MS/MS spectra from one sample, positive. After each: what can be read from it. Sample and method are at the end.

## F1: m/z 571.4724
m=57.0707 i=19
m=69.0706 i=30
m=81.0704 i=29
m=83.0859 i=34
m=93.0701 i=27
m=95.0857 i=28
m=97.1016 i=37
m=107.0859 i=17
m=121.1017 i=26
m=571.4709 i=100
Composition C37H63O4+; not identified further. Likely class: Glycerolipids. (p = 0.99). Observed at 7.1 min.
Annotated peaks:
  57.0707 C4H9+
  69.0706 C5H9+
  81.0704 C6H9+
  83.0859 C6H11+
  93.0701 C7H9+
  95.0857 C7H11+
  97.1016 C7H13+
  107.0859 C8H11+
  121.1017 C9H13+
  571.4709 precursor

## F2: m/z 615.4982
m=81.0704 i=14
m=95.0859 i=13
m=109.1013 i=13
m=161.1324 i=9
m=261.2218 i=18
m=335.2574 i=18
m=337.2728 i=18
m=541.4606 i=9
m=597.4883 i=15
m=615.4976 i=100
Composition C39H67O5+; not identified further. Likely class: Glycerolipids. (p = 1.00). Observed at 7.1 min.
Annotated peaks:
  81.0704 C6H9+
  95.0859 C7H11+
  109.1013 C8H13+
  161.1324 C12H17+
  261.2218 C18H29O+
  335.2574 C21H35O3+
  337.2728 C21H37O3+
  541.4606 C36H61O3+ loss of C3H6O2
  597.4883 C39H65O4+ loss of H2O
  615.4976 precursor

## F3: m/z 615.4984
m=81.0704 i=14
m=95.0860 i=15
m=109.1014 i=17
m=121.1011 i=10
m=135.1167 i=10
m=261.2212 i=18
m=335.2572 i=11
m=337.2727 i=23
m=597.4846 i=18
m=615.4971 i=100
Ion C39H67O5+, likely [M+H]+ of C39H66O5; structure open. Likely class: Glycerolipids. (p = 0.94). Observed at 7.1 min.
Annotated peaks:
  81.0704 C6H9+
  95.0860 C7H11+
  109.1014 C8H13+
  121.1011 C9H13+
  135.1167 C10H15+
  261.2212 C18H29O+
  335.2572 C21H35O3+
  337.2727 C21H37O3+
  615.4971 precursor

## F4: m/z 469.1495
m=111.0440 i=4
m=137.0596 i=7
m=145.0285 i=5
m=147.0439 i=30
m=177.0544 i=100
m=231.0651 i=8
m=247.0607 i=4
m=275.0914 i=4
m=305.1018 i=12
Composition C25H25O9+; not identified further. Likely class: Cinnamic acids and derivatives. (p = 0.99). Observed at 7.1 min.
Annotated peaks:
  137.0596 C8H9O2+
  145.0285 C9H5O2+
  147.0439 C9H7O2+
  177.0544 C10H9O3+
  231.0651 C13H11O4+
  305.1018 C16H17O6+

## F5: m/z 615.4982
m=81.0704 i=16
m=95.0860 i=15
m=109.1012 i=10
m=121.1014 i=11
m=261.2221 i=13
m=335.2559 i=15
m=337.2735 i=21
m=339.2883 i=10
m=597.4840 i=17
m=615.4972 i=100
Ion C39H67O5+, likely [M+H]+ of C39H66O5; structure open. Likely class: Glycerolipids. (p = 0.94). Observed at 7.1 min.
Annotated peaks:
  81.0704 C6H9+
  95.0860 C7H11+
  109.1012 C8H13+
  121.1014 C9H13+
  261.2221 C18H29O+
  337.2735 C21H37O3+
  339.2883 C21H39O3+
  615.4972 precursor

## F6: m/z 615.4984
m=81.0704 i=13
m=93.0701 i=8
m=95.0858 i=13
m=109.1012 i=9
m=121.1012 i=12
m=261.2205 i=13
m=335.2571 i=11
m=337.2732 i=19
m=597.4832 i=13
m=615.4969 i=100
Ion C39H67O5+, likely [M+H]+ of C39H66O5; structure open. Likely class: Glycerolipids. (p = 0.94). Observed at 7.2 min.
Annotated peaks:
  81.0704 C6H9+
  93.0701 C7H9+
  95.0858 C7H11+
  109.1012 C8H13+
  121.1012 C9H13+
  261.2205 C18H29O+
  335.2571 C21H35O3+
  337.2732 C21H37O3+
  615.4969 precursor

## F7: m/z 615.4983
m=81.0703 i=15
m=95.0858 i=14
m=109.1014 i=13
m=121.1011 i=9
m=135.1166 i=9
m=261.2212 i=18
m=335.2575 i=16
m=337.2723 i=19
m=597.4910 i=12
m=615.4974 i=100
Composition C39H67O5+; not identified further. Likely class: Glycerolipids. (p = 0.99). Observed at 7.2 min.
Annotated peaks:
  81.0703 C6H9+
  95.0858 C7H11+
  109.1014 C8H13+
  121.1011 C9H13+
  135.1166 C10H15+
  261.2212 C18H29O+
  335.2575 C21H35O3+
  337.2723 C21H37O3+
  597.4910 C39H65O4+ loss of H2O
  615.4974 precursor

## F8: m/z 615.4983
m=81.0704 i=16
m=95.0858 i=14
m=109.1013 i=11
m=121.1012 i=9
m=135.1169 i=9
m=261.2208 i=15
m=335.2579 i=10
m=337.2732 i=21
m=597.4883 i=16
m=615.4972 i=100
Composition C39H67O5+; not identified further. Likely class: Glycerolipids. (p = 0.99). Observed at 7.2 min.
Annotated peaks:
  81.0704 C6H9+
  95.0858 C7H11+
  109.1013 C8H13+
  121.1012 C9H13+
  135.1169 C10H15+
  261.2208 C18H29O+
  335.2579 C21H35O3+
  337.2732 C21H37O3+
  597.4883 C39H65O4+ loss of H2O
  615.4972 precursor

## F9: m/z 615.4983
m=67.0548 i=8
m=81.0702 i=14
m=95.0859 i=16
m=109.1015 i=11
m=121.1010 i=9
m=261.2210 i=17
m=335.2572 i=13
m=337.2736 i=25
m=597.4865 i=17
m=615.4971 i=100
Composition C39H67O5+; not identified further. Likely class: Glycerolipids. (p = 0.99). Observed at 7.2 min.
Annotated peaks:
  67.0548 C5H7+
  81.0702 C6H9+
  95.0859 C7H11+
  109.1015 C8H13+
  121.1010 C9H13+
  261.2210 C18H29O+
  335.2572 C21H35O3+
  337.2736 C21H37O3+
  597.4865 C39H65O4+ loss of H2O
  615.4971 precursor

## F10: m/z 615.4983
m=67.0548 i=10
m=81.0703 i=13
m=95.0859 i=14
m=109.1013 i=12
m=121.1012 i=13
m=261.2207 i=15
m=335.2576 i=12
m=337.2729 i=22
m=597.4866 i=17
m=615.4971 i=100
Composition C39H67O5+; not identified further. Likely class: Glycerolipids. (p = 0.99). Observed at 7.3 min.
Annotated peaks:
  67.0548 C5H7+
  81.0703 C6H9+
  95.0859 C7H11+
  109.1013 C8H13+
  121.1012 C9H13+
  261.2207 C18H29O+
  335.2576 C21H35O3+
  337.2729 C21H37O3+
  597.4866 C39H65O4+ loss of H2O
  615.4971 precursor

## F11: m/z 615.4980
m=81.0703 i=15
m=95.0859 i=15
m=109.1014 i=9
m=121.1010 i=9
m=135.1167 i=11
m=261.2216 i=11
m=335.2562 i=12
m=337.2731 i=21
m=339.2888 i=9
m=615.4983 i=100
Ion C39H67O5+, likely [M+H]+ of C39H66O5; structure open. Likely class: Glycerolipids. (p = 0.91). Observed at 7.3 min.
Annotated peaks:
  81.0703 C6H9+
  95.0859 C7H11+
  109.1014 C8H13+
  121.1010 C9H13+
  135.1167 C10H15+
  261.2216 C18H29O+
  337.2731 C21H37O3+
  339.2888 C21H39O3+
  615.4983 precursor

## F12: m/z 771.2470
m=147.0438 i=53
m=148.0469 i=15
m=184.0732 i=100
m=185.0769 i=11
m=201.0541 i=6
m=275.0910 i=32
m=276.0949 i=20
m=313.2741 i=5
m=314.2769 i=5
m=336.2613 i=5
No annotation. Observed at 7.3 min.

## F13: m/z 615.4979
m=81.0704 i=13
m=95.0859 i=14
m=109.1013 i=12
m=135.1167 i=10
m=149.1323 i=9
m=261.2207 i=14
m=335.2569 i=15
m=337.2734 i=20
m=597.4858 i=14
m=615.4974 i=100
Composition C39H67O5+; not identified further. (p = 0.99). Observed at 7.3 min.
Annotated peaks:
  81.0704 C6H9+
  95.0859 C7H11+
  109.1013 C8H13+
  135.1167 C10H15+
  149.1323 C11H17+
  261.2207 C18H29O+
  335.2569 C21H35O3+
  337.2734 C21H37O3+
  597.4858 C39H65O4+ loss of H2O
  615.4974 precursor

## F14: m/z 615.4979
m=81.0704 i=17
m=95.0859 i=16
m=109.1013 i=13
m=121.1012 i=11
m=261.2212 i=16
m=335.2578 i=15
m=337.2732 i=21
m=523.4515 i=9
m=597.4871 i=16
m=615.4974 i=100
Composition C39H67O5+; not identified further. Likely class: Glycerolipids. (p = 0.99). Observed at 7.3 min.
Annotated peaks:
  81.0704 C6H9+
  95.0859 C7H11+
  109.1013 C8H13+
  121.1012 C9H13+
  261.2212 C18H29O+
  335.2578 C21H35O3+
  337.2732 C21H37O3+
  523.4515 C36H59O2+ loss of C3H8O3
  597.4871 C39H65O4+ loss of H2O
  615.4974 precursor

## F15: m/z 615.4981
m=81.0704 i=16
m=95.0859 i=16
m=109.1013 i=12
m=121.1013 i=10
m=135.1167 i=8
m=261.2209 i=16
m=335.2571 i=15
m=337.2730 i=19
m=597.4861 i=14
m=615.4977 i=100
Composition C39H67O5+; not identified further. Likely class: Glycerolipids. (p = 0.99). Observed at 7.3 min.
Annotated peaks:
  81.0704 C6H9+
  95.0859 C7H11+
  109.1013 C8H13+
  121.1013 C9H13+
  135.1167 C10H15+
  261.2209 C18H29O+
  335.2571 C21H35O3+
  337.2730 C21H37O3+
  597.4861 C39H65O4+ loss of H2O
  615.4977 precursor

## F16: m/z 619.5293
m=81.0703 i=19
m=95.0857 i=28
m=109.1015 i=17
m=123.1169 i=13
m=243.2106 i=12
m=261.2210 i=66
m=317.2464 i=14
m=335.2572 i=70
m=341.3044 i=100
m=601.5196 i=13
Ion C39H71O5+, likely [M+H]+ of C39H70O5; structure open. (p = 1.00). Observed at 7.4 min.
Annotated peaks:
  81.0703 C6H9+
  95.0857 C7H11+
  109.1015 C8H13+
  123.1169 C9H15+
  243.2106 C18H27+
  261.2210 C18H29O+
  317.2464 C21H33O2+
  335.2572 C21H35O3+
  341.3044 C21H41O3+
  601.5196 C39H69O4+ loss of H2O

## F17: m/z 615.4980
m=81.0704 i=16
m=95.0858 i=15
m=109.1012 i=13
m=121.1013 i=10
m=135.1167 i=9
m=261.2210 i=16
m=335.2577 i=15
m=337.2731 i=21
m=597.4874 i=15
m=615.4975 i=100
Composition C39H67O5+; not identified further. Likely class: Glycerolipids. (p = 0.99). Observed at 7.4 min.
Annotated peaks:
  81.0704 C6H9+
  95.0858 C7H11+
  109.1012 C8H13+
  121.1013 C9H13+
  135.1167 C10H15+
  261.2210 C18H29O+
  335.2577 C21H35O3+
  337.2731 C21H37O3+
  597.4874 C39H65O4+ loss of H2O
  615.4975 precursor

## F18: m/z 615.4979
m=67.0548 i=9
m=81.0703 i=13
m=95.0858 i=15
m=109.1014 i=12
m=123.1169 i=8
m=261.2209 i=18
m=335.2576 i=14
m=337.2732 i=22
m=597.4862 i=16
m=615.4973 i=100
Composition C39H67O5+; not identified further. Likely class: Glycerolipids. (p = 0.99). Observed at 7.4 min.
Annotated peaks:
  67.0548 C5H7+
  81.0703 C6H9+
  95.0858 C7H11+
  109.1014 C8H13+
  123.1169 C9H15+
  261.2209 C18H29O+
  335.2576 C21H35O3+
  337.2732 C21H37O3+
  597.4862 C39H65O4+ loss of H2O
  615.4973 precursor

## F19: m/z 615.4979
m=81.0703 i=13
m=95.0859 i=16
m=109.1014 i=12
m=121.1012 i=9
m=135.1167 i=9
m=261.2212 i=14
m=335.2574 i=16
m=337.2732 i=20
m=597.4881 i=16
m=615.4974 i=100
Composition C39H67O5+; not identified further. Likely class: Glycerolipids. (p = 1.00). Observed at 7.4 min.
Annotated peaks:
  81.0703 C6H9+
  95.0859 C7H11+
  109.1014 C8H13+
  121.1012 C9H13+
  135.1167 C10H15+
  261.2212 C18H29O+
  335.2574 C21H35O3+
  337.2732 C21H37O3+
  597.4881 C39H65O4+ loss of H2O
  615.4974 precursor

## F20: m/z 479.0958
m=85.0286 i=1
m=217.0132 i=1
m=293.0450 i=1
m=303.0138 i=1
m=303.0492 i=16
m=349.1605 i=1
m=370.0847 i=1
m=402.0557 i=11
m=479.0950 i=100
Unassigned. Observed at 7.4 min.

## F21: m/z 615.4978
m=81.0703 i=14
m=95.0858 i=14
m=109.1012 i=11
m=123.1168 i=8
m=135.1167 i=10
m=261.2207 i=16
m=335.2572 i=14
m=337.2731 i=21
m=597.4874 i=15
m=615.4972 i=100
Composition C39H67O5+; not identified further. Likely class: Glycerolipids. (p = 0.99). Observed at 7.4 min.
Annotated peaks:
  81.0703 C6H9+
  95.0858 C7H11+
  109.1012 C8H13+
  123.1168 C9H15+
  135.1167 C10H15+
  261.2207 C18H29O+
  335.2572 C21H35O3+
  337.2731 C21H37O3+
  597.4874 C39H65O4+ loss of H2O
  615.4972 precursor

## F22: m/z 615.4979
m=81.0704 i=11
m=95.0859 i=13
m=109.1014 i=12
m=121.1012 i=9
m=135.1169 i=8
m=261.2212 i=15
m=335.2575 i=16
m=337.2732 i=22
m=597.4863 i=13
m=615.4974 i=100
Composition C39H67O5+; not identified further. (p = 0.99). Observed at 7.4 min.
Annotated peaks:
  81.0704 C6H9+
  95.0859 C7H11+
  109.1014 C8H13+
  121.1012 C9H13+
  135.1169 C10H15+
  261.2212 C18H29O+
  335.2575 C21H35O3+
  337.2732 C21H37O3+
  597.4863 C39H65O4+ loss of H2O
  615.4974 precursor

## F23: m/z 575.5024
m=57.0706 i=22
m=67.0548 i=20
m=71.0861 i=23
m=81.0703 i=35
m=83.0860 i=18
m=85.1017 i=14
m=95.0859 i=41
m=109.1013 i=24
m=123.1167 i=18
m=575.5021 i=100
Ion C37H67O4+, likely [M+H-H2O]+ of C37H68O5; structure open. Likely class: Glycerolipids. (p = 0.95). Observed at 7.5 min.
Annotated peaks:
  57.0706 C4H9+
  67.0548 C5H7+
  71.0861 C5H11+
  81.0703 C6H9+
  83.0860 C6H11+
  85.1017 C6H13+
  95.0859 C7H11+
  109.1013 C8H13+
  123.1167 C9H15+
  575.5021 precursor

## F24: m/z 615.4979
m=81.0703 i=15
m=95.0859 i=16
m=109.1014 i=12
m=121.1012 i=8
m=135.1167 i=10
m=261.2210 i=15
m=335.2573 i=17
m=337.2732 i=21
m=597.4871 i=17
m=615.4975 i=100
Composition C39H67O5+; not identified further. Likely class: Glycerolipids. (p = 0.99). Observed at 7.5 min.
Annotated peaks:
  81.0703 C6H9+
  95.0859 C7H11+
  109.1014 C8H13+
  121.1012 C9H13+
  135.1167 C10H15+
  261.2210 C18H29O+
  335.2573 C21H35O3+
  337.2732 C21H37O3+
  597.4871 C39H65O4+ loss of H2O
  615.4975 precursor

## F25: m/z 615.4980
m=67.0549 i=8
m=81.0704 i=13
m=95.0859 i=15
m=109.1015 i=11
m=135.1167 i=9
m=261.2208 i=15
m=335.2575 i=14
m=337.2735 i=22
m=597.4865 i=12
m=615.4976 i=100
Composition C39H67O5+; not identified further. Likely class: Glycerolipids. (p = 0.99). Observed at 7.5 min.
Annotated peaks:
  67.0549 C5H7+
  81.0704 C6H9+
  95.0859 C7H11+
  109.1015 C8H13+
  135.1167 C10H15+
  261.2208 C18H29O+
  335.2575 C21H35O3+
  337.2735 C21H37O3+
  597.4865 C39H65O4+ loss of H2O
  615.4976 precursor

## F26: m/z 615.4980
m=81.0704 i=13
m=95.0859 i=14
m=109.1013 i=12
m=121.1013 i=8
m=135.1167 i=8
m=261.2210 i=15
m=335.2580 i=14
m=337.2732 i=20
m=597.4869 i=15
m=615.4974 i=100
Composition C39H67O5+; not identified further. Likely class: Glycerolipids. (p = 0.99). Observed at 7.5 min.
Annotated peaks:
  81.0704 C6H9+
  95.0859 C7H11+
  109.1013 C8H13+
  121.1013 C9H13+
  135.1167 C10H15+
  261.2210 C18H29O+
  335.2580 C21H35O3+
  337.2732 C21H37O3+
  597.4869 C39H65O4+ loss of H2O
  615.4974 precursor

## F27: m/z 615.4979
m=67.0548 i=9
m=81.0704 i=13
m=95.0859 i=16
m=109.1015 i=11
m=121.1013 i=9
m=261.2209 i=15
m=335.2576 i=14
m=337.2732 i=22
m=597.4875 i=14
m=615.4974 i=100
Composition C39H67O5+; not identified further. Likely class: Glycerolipids. (p = 0.99). Observed at 7.5 min.
Annotated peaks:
  67.0548 C5H7+
  81.0704 C6H9+
  95.0859 C7H11+
  109.1015 C8H13+
  121.1013 C9H13+
  261.2209 C18H29O+
  335.2576 C21H35O3+
  337.2732 C21H37O3+
  597.4875 C39H65O4+ loss of H2O
  615.4974 precursor

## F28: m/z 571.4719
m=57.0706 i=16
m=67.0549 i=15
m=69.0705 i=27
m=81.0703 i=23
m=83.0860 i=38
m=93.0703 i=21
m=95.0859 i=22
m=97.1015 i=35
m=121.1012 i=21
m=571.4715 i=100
Composition C37H63O4+; not identified further. (p = 0.99). Observed at 7.5 min.
Annotated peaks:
  57.0706 C4H9+
  67.0549 C5H7+
  69.0705 C5H9+
  81.0703 C6H9+
  83.0860 C6H11+
  93.0703 C7H9+
  95.0859 C7H11+
  97.1015 C7H13+
  121.1012 C9H13+
  571.4715 precursor

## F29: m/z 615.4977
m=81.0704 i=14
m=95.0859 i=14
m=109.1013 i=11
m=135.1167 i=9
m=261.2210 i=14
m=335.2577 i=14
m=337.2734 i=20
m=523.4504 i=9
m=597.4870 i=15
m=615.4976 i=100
Composition C39H67O5+; not identified further. (p = 1.00). Observed at 7.5 min.
Annotated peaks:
  81.0704 C6H9+
  95.0859 C7H11+
  109.1013 C8H13+
  135.1167 C10H15+
  261.2210 C18H29O+
  335.2577 C21H35O3+
  337.2734 C21H37O3+
  523.4504 C36H59O2+ loss of C3H8O3
  597.4870 C39H65O4+ loss of H2O
  615.4976 precursor

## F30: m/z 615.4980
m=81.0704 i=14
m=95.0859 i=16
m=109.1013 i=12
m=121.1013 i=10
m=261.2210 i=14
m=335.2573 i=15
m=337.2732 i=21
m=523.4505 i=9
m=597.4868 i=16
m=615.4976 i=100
Composition C39H67O5+; not identified further. Likely class: Glycerolipids. (p = 0.99). Observed at 7.6 min.
Annotated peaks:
  81.0704 C6H9+
  95.0859 C7H11+
  109.1013 C8H13+
  121.1013 C9H13+
  261.2210 C18H29O+
  335.2573 C21H35O3+
  337.2732 C21H37O3+
  523.4505 C36H59O2+ loss of C3H8O3
  597.4868 C39H65O4+ loss of H2O
  615.4976 precursor

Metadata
Species: Anethum foeniculum
Instrument: Orbitrap Fusion
Sample: setting: botanical garden, adult live plants; material: flower
Project: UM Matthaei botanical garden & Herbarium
Keywords: Plant peptides
